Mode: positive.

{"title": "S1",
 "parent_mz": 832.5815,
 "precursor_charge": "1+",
 "peak_list": {"57.070": 6, "81.070": [6, "C6H9+"], "86.096": [69, "C5H12N+"], "95.085": [6, "C7H11+"], "146.982": [100, "C2H5NaO4P+"], "184.073": 56, "649.516": 41, "650.584": 9, "773.506": [12, "C43H75NaO8P+ (C3H9N lost)"], "832.580": [10, "C46H84NNaO8P+ (precursor)"]}}
Result: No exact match. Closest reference: PC 36:4 ([M+Na]+ 804.5514), shifted by +28.0313 (+C2H4). 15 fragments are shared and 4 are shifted. Ion C46H84NNaO8P+, neutral C46H84NO8P. The scaffold is a hypothesis. Eluted at 9.1 min.

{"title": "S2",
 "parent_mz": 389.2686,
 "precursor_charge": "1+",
 "peak_list": {"57.070": 3, "69.070": [45, "C5H9+"], "71.086": [9, "C5H11+"], "95.085": 2, "104.053": 2, "111.117": 3, "149.023": [100, "C8H5O3+"], "150.027": 2, "150.058": 2, "167.034": [16, "C8H7O4+"]}}
Result: The ion is C24H37O4+. Estimated probability 1.00. Eluted at 8.7 min.

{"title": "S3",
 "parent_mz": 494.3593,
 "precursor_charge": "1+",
 "peak_list": {"81.070": 7, "84.081": 11, "95.086": 9, "155.010": [8, "C3H8O5P+"], "322.346": [100, "C22H44N+ (C3H9O6P lost)"], "323.350": 10, "340.357": [43, "C22H46NO+ (C3H7O5P lost)"], "420.324": [4, "C22H47NO4P+ (C3H6O2 lost)"], "476.351": [17, "C25H51NO5P+ (H2O lost)"], "494.359": [32, "C25H53NO6P+ (precursor)"]}}
Result: C25H52NO6P, [M+H]+: LPE O-20:1 or an isomer (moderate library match). Eluted at 8.6 min.

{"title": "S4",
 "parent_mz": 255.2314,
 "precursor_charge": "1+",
 "peak_list": {"57.070": [85, "C4H9+ (C12H22O2 lost)"], "69.070": [76, "C5H9+ (C11H22O2 lost)"], "71.086": [58, "C5H11+ (C11H20O2 lost)"], "81.070": [53, "C6H9+ (C10H22O2 lost)"], "83.086": [100, "C6H11+ (C10H20O2 lost)"], "95.085": [54, "C7H11+ (C9H20O2 lost)"], "97.101": [64, "C7H13+ (C9H18O2 lost)"], "135.116": [74, "C10H15+ (C6H16O2 lost)"], "149.132": 54, "219.211": [59, "C16H27+ (2 H2O lost)"]}}
Result: The ion is C16H31O2+. Likely class: Fatty Acyls. Estimated probability 1.00. Eluted at 8.5 min.

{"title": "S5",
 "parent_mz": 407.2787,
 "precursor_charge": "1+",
 "peak_list": {"57.070": [10, "C4H9+"], "69.070": [20, "C5H9+"], "71.086": [14, "C5H11+"], "86.096": 2, "111.117": [8, "C8H15+"], "129.127": [5, "C8H17O+"], "149.023": [100, "C8H5O3+"], "150.027": 4, "167.034": [10, "C8H7O4+"], "184.073": 9}}
Result: Likely formula C24H38O5 ([M+H]+, ion C24H39O5+). Estimated probability 0.97. Eluted at 8.3 min.

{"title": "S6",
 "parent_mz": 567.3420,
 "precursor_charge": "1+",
 "peak_list": {"89.060": 3, "146.982": [9, "C2H5NaO4P+"], "311.293": [100, "C20H39O2+"], "312.297": 37, "375.250": [77, "C21H36NaO4+ (C8H17O3P lost)"], "376.255": 8, "440.330": 3, "455.217": [99, "C21H37NaO7P+ (C8H16 lost)"], "456.219": 5, "567.339": [60, "C29H53NaO7P+ (precursor)"]}}
Result: Likely formula C29H53O7P ([M+Na]+, ion C29H53NaO7P+). This ion alone may not settle the call. Estimated probability 0.92. Eluted at 9.7 min.

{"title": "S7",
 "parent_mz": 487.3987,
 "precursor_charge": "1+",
 "peak_list": {"69.070": [41, "C5H9+"], "81.070": [28, "C6H9+"], "83.085": [28, "C6H11+"], "95.085": [41, "C7H11+"], "97.101": [28, "C7H13+"], "111.117": [28, "C8H15+"], "135.117": [66, "C10H15+"], "153.127": [100, "C10H17O+"], "171.138": [79, "C10H19O2+"], "245.226": [18, "C18H29+"]}}
Result: Likely formula C28H54O6 ([M+H]+, ion C28H55O6+). Estimated probability 0.96. Eluted at 8.5 min.
Structure candidates for C28H54O6 [M+H]+, most likely first: CCCCCCCCC(O)C(CCCCCCCC(=O)O)OC(=O)CC(C)CCCC(C)(C)O 0.14; CCCCCCCCC(OC(=O)CC(C)CCCC(C)(C)O)C(O)CCCCCCCC(=O)O 0.08; not listed 0.78

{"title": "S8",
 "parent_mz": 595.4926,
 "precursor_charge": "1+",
 "peak_list": {"67.054": [60, "C5H7+"], "69.070": [69, "C5H9+"], "81.070": [100, "C6H9+"], "83.086": [56, "C6H11+"], "95.085": [100, "C7H11+"], "97.101": [75, "C7H13+"], "109.101": [54, "C8H13+"], "121.101": [75, "C9H13+"], "139.112": [56, "C9H15O+"], "559.473": [52, "C36H63O4+ (2 H2O lost)"]}}
Result: The ion is C36H67O6+. Estimated probability 0.92. Eluted at 9.8 min.

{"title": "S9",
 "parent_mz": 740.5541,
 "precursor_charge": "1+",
 "peak_list": {"69.070": [9, "C5H9+"], "86.096": [59, "C5H12N+"], "95.085": [9, "C7H11+"], "97.101": [14, "C7H13+"], "146.982": [100, "C2H5NaO4P+"], "184.073": 10, "279.267": [16, "C19H35O+"], "301.704": 9, "658.528": 9, "681.479": 36}}
Result: Likely formula C40H80NO7P ([M+Na]+, ion C40H80NNaO7P+). Estimated probability 0.92. Eluted at 8.4 min.

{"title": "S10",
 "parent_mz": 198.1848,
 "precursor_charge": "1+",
 "peak_list": {"74.097": [36, "C4H12N+ (C8H12O lost)"], "81.070": [33, "C6H9+ (C6H15NO lost)"], "83.086": [59, "C6H11+ (C6H13NO lost)"], "97.101": [41, "C7H13+ (C5H11NO lost)"], "100.075": [35, "C5H10NO+ (C7H14 lost)"], "115.964": 75, "133.974": 45, "158.154": [100, "C9H20NO+ (C3H4 lost)"], "163.148": [56, "C12H19+ (H2O + NH3 lost)"], "198.185": [55, "C12H24NO+ (precursor)"]}}
Result: The ion is C12H24NO+. May be an in-source fragment. Estimated probability 0.99. Eluted at 9.0 min.

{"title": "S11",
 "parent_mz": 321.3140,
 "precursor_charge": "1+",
 "peak_list": {"57.070": [21, "C4H9+"], "69.070": [40, "C5H9+"], "81.070": [37, "C6H9+"], "83.086": [44, "C6H11+"], "95.085": [42, "C7H11+"], "97.101": [48, "C7H13+"], "109.101": [36, "C8H13+"], "111.117": [22, "C8H15+"], "303.304": [27, "C22H39+ (H2O lost)"], "321.315": [100, "C22H41O+ (precursor)"]}}
Result: The ion is C22H41O+. Estimated probability 1.00. Eluted at 9.9 min.

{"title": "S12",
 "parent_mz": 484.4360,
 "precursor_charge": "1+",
 "peak_list": {"60.081": [10, "C3H10N+"], "71.086": [5, "C5H11+"], "81.070": 3, "85.028": [100, "C4H5O2+"], "95.085": 3, "403.357": 3, "413.341": 3, "425.363": [5, "C26H49O4+ (C3H9N lost)"], "431.351": 6, "484.436": [51, "C29H58NO4+ (precursor)"]}}
Result: Level 3: CAR 22:0 | C29H57NO4 | [M+H]+. Eluted at 8.7 min.

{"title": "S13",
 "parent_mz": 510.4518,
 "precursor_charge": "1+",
 "peak_list": {"60.081": [12, "C3H10N+"], "81.070": [7, "C6H9+"], "85.028": [100, "C4H5O2+"], "95.085": [9, "C7H11+"], "104.107": [11, "C5H14NO+"], "370.257": 7, "439.359": 10, "457.367": 13, "475.379": 8, "510.451": [50, "C31H60NO4+ (precursor)"]}}
Result: The ion is C31H60NO4+. Likely class: Fatty Acyls. Estimated probability 0.91. Eluted at 8.7 min.

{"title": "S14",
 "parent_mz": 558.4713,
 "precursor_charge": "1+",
 "peak_list": {"69.070": [48, "C5H9+"], "81.070": [58, "C6H9+"], "83.086": [51, "C6H11+"], "95.085": [59, "C7H11+"], "97.101": [71, "C7H13+"], "109.101": [44, "C8H13+"], "189.164": [67, "C14H21+"], "263.236": [47, "C18H31O+"], "281.247": [61, "C18H33O2+"], "299.257": [100, "C18H35O3+"]}}
Result: Likely formula C32H60O6 ([M+NH4]+, ion C32H64NO6+). Estimated probability 0.93. Eluted at 9.2 min.

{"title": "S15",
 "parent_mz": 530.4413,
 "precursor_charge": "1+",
 "peak_list": {"57.070": [37, "C4H9+"], "69.070": [43, "C5H9+"], "81.070": [42, "C6H9+"], "83.086": [55, "C6H11+"], "95.085": [50, "C7H11+"], "97.101": [58, "C7H13+"], "245.226": [39, "C18H29+"], "263.237": [52, "C18H31O+"], "281.248": [66, "C18H33O2+"], "299.258": [100, "C18H35O3+"]}}
Result: Best formula C30H56O6 as [M+NH4]+; not identified further. Eluted at 8.8 min.

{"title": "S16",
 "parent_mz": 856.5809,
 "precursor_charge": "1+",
 "peak_list": {"56.909": 2, "84.029": 3, "86.096": [25, "C5H12N+"], "125.000": [4, "C2H6O4P+"], "146.982": 12, "184.073": [100, "C5H15NO4P+"], "185.077": 3, "359.965": 3, "406.206": 3, "426.085": 3}}
Result: Lipid PC 42:9 (C50H82NO8P, [M+H]+); chains and positions are not fixed. Estimated probability 0.96. Eluted at 10.1 min.

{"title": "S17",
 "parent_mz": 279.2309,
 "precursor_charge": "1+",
 "peak_list": {"67.055": [59, "C5H7+"], "81.070": [100, "C6H9+ (C12H22O2 lost)"], "90.977": 30, "95.086": [71, "C7H11+ (C11H20O2 lost)"], "109.101": [26, "C8H13+ (C10H18O2 lost)"], "123.117": [11, "C9H15+ (C9H16O2 lost)"], "137.132": [11, "C10H17+ (C8H14O2 lost)"], "149.023": 35, "204.044": 29, "279.232": [31, "C18H31O2+ (precursor)"]}}
Result: The ion is C18H31O2+. Likely class: Fatty Acyls. Estimated probability 1.00. Eluted at 9.5 min.

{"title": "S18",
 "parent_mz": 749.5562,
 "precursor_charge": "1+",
 "peak_list": {"86.096": [40, "C5H12N+"], "95.086": [4, "C7H11+"], "125.000": 4, "146.982": [33, "C2H5NaO4P+"], "184.073": 100, "185.077": 13, "566.489": 34, "567.494": 5, "690.485": [16, "C38H70NNaO6P+ (C3H9N lost)"], "749.562": [7, "C41H79N2NaO6P+ (precursor)"]}}
Result: The ion is C41H79N2NaO6P+. Estimated probability 0.98. Eluted at 9.1 min.

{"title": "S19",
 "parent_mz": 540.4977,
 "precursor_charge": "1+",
 "peak_list": {"57.070": 2, "60.081": [11, "C3H10N+"], "71.086": 2, "85.028": [100, "C4H5O2+"], "85.101": 1, "95.085": 2, "144.102": 3, "447.344": 1, "481.425": 3, "540.498": [47, "C33H66NO4+ (precursor)"]}}
Result: Fragments are those of a acylcarnitine. Mass fits CAR 26:0, C33H65NO4, as [M+H]+. Branching and the place of the chain on the backbone are not determined. Eluted at 9.5 min.

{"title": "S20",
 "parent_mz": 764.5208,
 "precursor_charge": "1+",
 "peak_list": {"57.070": [31, "C4H9+"], "67.055": [26, "C5H7+"], "71.086": [28, "C5H11+"], "79.054": [22, "C6H7+"], "81.070": [32, "C6H9+"], "91.054": [31, "C7H7+"], "95.085": [34, "C7H11+"], "184.073": [71, "C5H15NO4P+"], "623.503": [100, "C41H67O4+ (C2H8NO4P lost)"], "624.506": 27}}
Result: The ion is C43H75NO8P+. Estimated probability 1.00. Eluted at 9.7 min.

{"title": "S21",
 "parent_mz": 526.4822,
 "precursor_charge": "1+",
 "peak_list": {"60.081": [14, "C3H10N+"], "85.028": [100, "C4H5O2+"], "86.096": 3, "104.107": [5, "C5H14NO+"], "184.073": 15, "185.075": 4, "320.228": 3, "342.991": 3, "467.406": 3, "526.482": [49, "C32H64NO4+ (precursor)"]}}
Result: Fragments are those of a acylcarnitine. Mass fits CAR 25:0, C32H63NO4, as [M+H]+. Eluted at 9.3 min.

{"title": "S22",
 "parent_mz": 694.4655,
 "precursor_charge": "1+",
 "peak_list": {"71.086": [29, "C5H11+"], "85.101": [25, "C6H13+"], "89.060": 20, "121.065": [50, "C8H9O+"], "125.000": [100, "C2H6O4P+"], "165.091": [31, "C10H13O2+"], "169.026": [52, "C4H10O5P+"], "291.232": [26, "C19H31O2+"], "439.171": [37, "C18H32O10P+"], "565.313": [55, "C27H50O10P+ (C8H19N lost)"]}}
Result: Likely formula C35H65O10P ([M+NH4]+, ion C35H69NO10P+). Estimated probability 0.91. Eluted at 9.4 min.

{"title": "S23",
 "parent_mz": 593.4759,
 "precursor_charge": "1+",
 "peak_list": {"67.054": [59, "C5H7+"], "69.070": [32, "C5H9+"], "81.070": [100, "C6H9+"], "93.070": [30, "C7H9+"], "95.085": [78, "C7H11+"], "97.101": [35, "C7H13+"], "109.101": [37, "C8H13+"], "121.101": [41, "C9H13+"], "279.231": [38, "C18H31O2+"], "557.457": [31, "C36H61O4+ (2 H2O lost)"]}}
Result: Best ion formula, uncertain: C36H65O6+. Estimated probability 0.76. Eluted at 9.3 min.

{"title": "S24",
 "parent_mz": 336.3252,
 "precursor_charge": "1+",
 "peak_list": {"67.055": [44, "C5H7+"], "69.070": [70, "C5H9+"], "81.070": [92, "C6H9+"], "83.086": [65, "C6H11+"], "95.085": [100, "C7H11+"], "97.101": [57, "C7H13+"], "109.101": [70, "C8H13+"], "123.117": [37, "C9H15+"], "184.073": 53, "319.299": [85, "C22H39O+ (NH3 lost)"]}}
Result: Ion C22H42NO+; neutral C22H41NO, RDBE 3; structure open. Eluted at 9.5 min.

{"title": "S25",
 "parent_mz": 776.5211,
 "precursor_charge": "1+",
 "peak_list": {"60.081": 3, "71.086": 1, "86.096": [17, "C5H12N+"], "125.000": 5, "146.982": [12, "C2H5NaO4P+"], "184.073": 100, "185.077": 15, "186.077": 2, "593.453": 6}}
Result: The ion is C42H76NNaO8P+. Estimated probability 0.99. Eluted at 9.7 min.

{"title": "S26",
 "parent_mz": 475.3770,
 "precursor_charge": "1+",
 "peak_list": {"55.055": [11, "C4H7+"], "69.070": [28, "C5H9+"], "81.070": [11, "C6H9+"], "83.085": [10, "C6H11+"], "95.086": [9, "C7H11+"], "107.086": [9, "C8H11+"], "119.085": [9, "C9H11+"], "439.355": [39, "C30H47O2+ (2 H2O lost)"], "457.370": 17, "475.380": [100, "C30H51O4+ (precursor)"]}}
Result: The ion is C30H51O4+. Estimated probability 0.99. Eluted at 9.3 min.

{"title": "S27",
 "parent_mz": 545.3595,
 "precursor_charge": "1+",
 "peak_list": {"57.070": [7, "C4H9+"], "71.086": [15, "C5H11+"], "85.101": [9, "C6H13+"], "93.070": [9, "C7H9+"], "121.065": [100, "C8H9O+"], "125.000": [11, "C2H6O4P+"], "165.091": [30, "C10H13O2+"], "209.117": [22, "C12H17O3+"], "307.093": [83, "C12H20O7P+"], "433.233": [7, "C21H38O7P+ (C8H16 lost)"]}}
Result: Likely formula C29H53O7P ([M+H]+, ion C29H54O7P+). Estimated probability 0.98. Eluted at 9.7 min.

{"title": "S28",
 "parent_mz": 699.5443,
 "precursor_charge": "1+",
 "peak_list": {"60.081": 1, "86.097": [11, "C5H12N+"], "89.060": 5, "125.000": 3, "133.086": 1, "184.073": [100, "C5H15NO4P+"], "185.076": 1, "311.294": [33, "C20H39O2+"], "312.297": 10, "507.329": 1}}
Result: sphingomyelin; SM 34:3;O2; C39H75N2O6P; [M+H]+. Eluted at 9.6 min.

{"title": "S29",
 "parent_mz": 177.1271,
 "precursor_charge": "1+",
 "peak_list": {"91.054": [4, "C7H7+ (C5H10O lost)"], "119.049": [6, "C8H7O+ (C4H10 lost)"], "119.085": [24, "C9H11+ (C3H6O lost)"], "133.101": [6, "C10H13+ (C2H4O lost)"], "135.081": [12, "C9H11O+ (C3H6 lost)"], "137.096": [31, "C9H13O+ (C3H4 lost)"], "149.096": [5, "C10H13O+ (C2H4 lost)"], "149.132": [11, "C11H17+ (CO lost)"], "161.096": [11, "C11H13O+ (CH4 lost)"], "177.127": [100, "C12H17O+ (precursor)"]}}
Result: The ion is C12H17O+. Estimated probability 0.98. Eluted at 8.7 min.

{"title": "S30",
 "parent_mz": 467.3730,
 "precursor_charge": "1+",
 "peak_list": {"69.070": [27, "C5H9+"], "81.070": [42, "C6H9+"], "83.086": [30, "C6H11+"], "93.070": [29, "C7H9+"], "95.086": [31, "C7H11+"], "265.216": [37, "C17H29O2+"], "389.341": [29, "C26H45O2+ (C2H6O3 lost)"], "403.357": [61, "C27H47O2+ (CH2O2 + H2O lost)"], "413.342": [89, "C28H45O2+ (3 H2O lost)"], "431.353": [100, "C28H47O3+ (2 H2O lost)"]}}
Result: Best ion formula, uncertain: C28H51O5+. Estimated probability 0.66. Eluted at 8.6 min.

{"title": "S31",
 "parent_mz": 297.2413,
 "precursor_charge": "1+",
 "peak_list": {"67.054": [66, "C5H7+"], "69.070": [42, "C5H9+"], "81.070": [100, "C6H9+"], "95.085": [88, "C7H11+"], "97.101": [52, "C7H13+"], "107.086": [42, "C8H11+ (C10H22O3 lost)"], "109.101": [56, "C8H13+ (C10H20O3 lost)"], "123.117": [40, "C9H15+ (C9H18O3 lost)"], "135.117": [41, "C10H15+ (C8H18O3 lost)"], "279.231": [97, "C18H31O2+ (H2O lost)"]}}
Result: The ion is C18H33O3+. Estimated probability 1.00. Eluted at 9.7 min.

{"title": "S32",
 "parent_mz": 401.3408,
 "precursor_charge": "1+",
 "peak_list": {"95.086": [22, "C7H11+"], "97.065": [85, "C6H9O+"], "109.101": [12, "C8H13+"], "121.065": [12, "C8H9O+"], "177.127": [76, "C12H17O+"], "184.073": 74, "207.210": [13, "C15H27+ (C12H18O2 lost)"], "365.321": [13, "C27H41+ (2 H2O lost)"], "383.331": [96, "C27H43O+ (H2O lost)"], "401.341": [100, "C27H45O2+ (precursor)"]}}
Result: Formula only (level 4): ion C27H45O2+; adduct uncertain. Eluted at 9.5 min.

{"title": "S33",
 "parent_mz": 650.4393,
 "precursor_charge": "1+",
 "peak_list": {"71.086": [39, "C5H11+"], "85.101": [22, "C6H13+"], "121.065": [100, "C8H9O+"], "125.000": [90, "C2H6O4P+"], "165.091": [36, "C10H13O2+"], "169.026": [53, "C4H10O5P+"], "209.117": [25, "C12H17O3+"], "247.204": [28, "C17H27O+"], "395.147": [83, "C16H28O9P+"], "521.286": [66, "C25H46O9P+ (C8H19N lost)"]}}
Result: Likely formula C33H61O9P ([M+NH4]+, ion C33H65NO9P+). Estimated probability 0.92. Eluted at 9.5 min.

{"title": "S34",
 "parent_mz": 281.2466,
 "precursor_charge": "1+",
 "peak_list": {"55.055": [38, "C4H7+"], "57.070": [65, "C4H9+"], "67.054": [39, "C5H7+"], "69.070": [99, "C5H9+"], "71.086": [52, "C5H11+"], "81.070": [95, "C6H9+"], "83.086": [100, "C6H11+ (C12H22O2 lost)"], "95.085": [91, "C7H11+ (C11H22O2 lost)"], "97.101": [84, "C7H13+ (C11H20O2 lost)"], "109.101": [54, "C8H13+ (C10H20O2 lost)"]}}
Result: The ion is C18H33O2+. Likely class: Fatty Acyls. Estimated probability 1.00. Eluted at 10.0 min.

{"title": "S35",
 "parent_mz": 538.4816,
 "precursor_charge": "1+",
 "peak_list": {"57.070": 4, "60.081": [13, "C3H10N+"], "69.070": [6, "C5H9+"], "81.070": [5, "C6H9+"], "83.085": 4, "85.028": [100, "C4H5O2+"], "95.085": [6, "C7H11+"], "97.101": [5, "C7H13+"], "104.107": [5, "C5H14NO+"], "538.483": [52, "C33H64NO4+ (precursor)"]}}
Result: The ion is C33H64NO4+. Estimated probability 0.98. Eluted at 9.1 min.

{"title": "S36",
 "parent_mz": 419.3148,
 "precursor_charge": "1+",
 "peak_list": {"57.070": [45, "C4H9+"], "71.086": [100, "C5H11+"], "84.057": 3, "85.101": [52, "C6H13+"], "107.085": 4, "119.086": 4, "149.023": [94, "C8H5O3+"], "167.034": [6, "C8H7O4+"], "191.031": 3, "260.900": 3}}
Result: Level 4: C26H43O4+. Eluted at 10.1 min.

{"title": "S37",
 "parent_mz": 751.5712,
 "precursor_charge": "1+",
 "peak_list": {"57.070": [6, "C4H9+"], "71.073": 4, "86.096": [79, "C5H12N+"], "146.982": [68, "C2H5NaO4P+"], "184.073": 97, "567.496": 5, "568.506": 100, "692.503": 43, "693.504": 5, "751.572": [21, "C41H81N2NaO6P+ (precursor)"]}}
Result: The ion is C41H81N2NaO6P+. Estimated probability 0.99. Eluted at 8.7 min.

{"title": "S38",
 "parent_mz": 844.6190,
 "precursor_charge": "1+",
 "peak_list": {"55.055": [16, "C4H7+"], "57.070": [22, "C4H9+"], "69.070": [25, "C5H9+"], "83.086": [17, "C6H11+"], "86.096": [77, "C5H12N+"], "97.101": [20, "C7H13+"], "146.982": [100, "C2H5NaO4P+"], "184.073": 99, "661.548": 16, "785.542": [19, "C45H79NaO7P+ (C3H9N lost)"]}}
Result: The ion is C48H88NNaO7P+. This ion alone may not settle the call. Estimated probability 0.92. Eluted at 9.7 min.

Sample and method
Source: Homo sapiens
MS platform: Q Exactive
Study design: NIST SRM-1950 human plasma reference material was extracted with 80% ethanol and run on five different C18 UHPLC columns with a Q-Exactive. The design compares column chemistry and particle size across a serial dilution series.
Material: serum (NIST SRM 1950)
Method: Kinetex 1.3 um C18
Extract: 80% ethanol
Dose: dilution factor 1
Dataset: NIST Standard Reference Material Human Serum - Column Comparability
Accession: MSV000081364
